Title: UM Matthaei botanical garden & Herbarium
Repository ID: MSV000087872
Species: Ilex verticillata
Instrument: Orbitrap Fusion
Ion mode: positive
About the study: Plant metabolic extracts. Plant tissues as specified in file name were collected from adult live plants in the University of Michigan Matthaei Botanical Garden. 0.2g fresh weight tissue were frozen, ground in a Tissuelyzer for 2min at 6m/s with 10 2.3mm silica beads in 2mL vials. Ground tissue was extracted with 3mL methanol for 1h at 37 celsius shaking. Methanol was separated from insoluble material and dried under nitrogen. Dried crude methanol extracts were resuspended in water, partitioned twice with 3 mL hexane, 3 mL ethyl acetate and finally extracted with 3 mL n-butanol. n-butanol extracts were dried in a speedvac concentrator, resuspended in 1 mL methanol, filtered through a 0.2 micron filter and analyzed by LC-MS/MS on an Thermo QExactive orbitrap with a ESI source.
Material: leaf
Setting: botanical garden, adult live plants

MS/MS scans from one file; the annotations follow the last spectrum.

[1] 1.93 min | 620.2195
182.081	100	C9H12NO3+
165.055	40	C9H9O3+
136.076	22
183.065	16	C9H11O4+
115.039	9	C5H7O3+
225.076	5	C11H13O5+
155.069	4
335.025	3
163.038	3
[2] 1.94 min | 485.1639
485.163	100	C20H30NaO12+ (precursor)
139.039	65	C7H7O3+
123.044	23	C7H7O2+
273.075	21
291.086	14	C13H16NaO6+
165.055	6	C9H9O3+
179.033	4	C9H7O4+
159.029	4	C6H7O5+
297.061	3	C13H13O8+
347.095	3	C12H20NaO10+
85.029	2
315.070	2
431.099	2
[3] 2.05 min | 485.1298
139.039	100	C7H7O3+
123.044	34	C7H7O2+
273.076	26	C15H13O5+
291.085	15
165.054	9	C9H9O3+
179.034	7	C9H7O4+
159.029	7	C6H7O5+
334.966	6
303.087	4
151.039	4	C8H7O3+
297.061	4
85.029	3	C4H5O2+
103.039	3
[4] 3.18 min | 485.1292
139.039	100	C7H7O3+
123.044	39	C7H7O2+
273.075	32	C15H13O5+
291.086	13	C15H15O6+
179.034	10	C9H7O4+
165.055	9	C9H9O3+
159.029	5	C6H7O5+
297.060	5
334.925	4
151.039	4	C8H7O3+
147.044	3	C9H7O2+
[5] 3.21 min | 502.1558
139.039	100	C7H7O3+
273.075	49	C15H13O5+
123.044	32	C7H7O2+
291.086	23	C15H15O6+
165.055	9	C9H9O3+
334.893	7
315.071	5	C13H15O9+
297.062	4	C13H13O8+
159.029	4
423.146	4
334.932	4
431.096	3

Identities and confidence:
1 (620.2195): Level 4: C26H38NO16+.
2 (485.1639): C20H30NaO12+; most likely C20H30O12 as [M+Na]+. No structure assigned. Another ion of the same compound would help confirm this.
3 (485.1298): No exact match. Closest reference: Catechin 3-O-glucose, OCC1OC(OC2Cc3c(O)cc(O)cc3OC2c2ccc(O)c(O)c2)C(O)C(O)C1O ([M+H]+ 453.1391), shifted by +31.9898 (+O2). Formula C21H24O13, [M+H]+. The scaffold is a hypothesis.
4 (485.1292): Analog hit: Catechin 3-O-glucose | OCC1OC(OC2Cc3c(O)cc(O)cc3OC2c2ccc(O)c(O)c2)C(O)C(O)C1O | [M+H]+ | delta +31.9898 | +O2. Formula C21H24O13, [M+H]+. Probably two more oxygens; the site is not known. The link is tentative.
5 (502.1558): C21H28NO13+; most likely C21H24O13 as [M+NH4]+. No structure assigned. Likely class: Flavonoids.
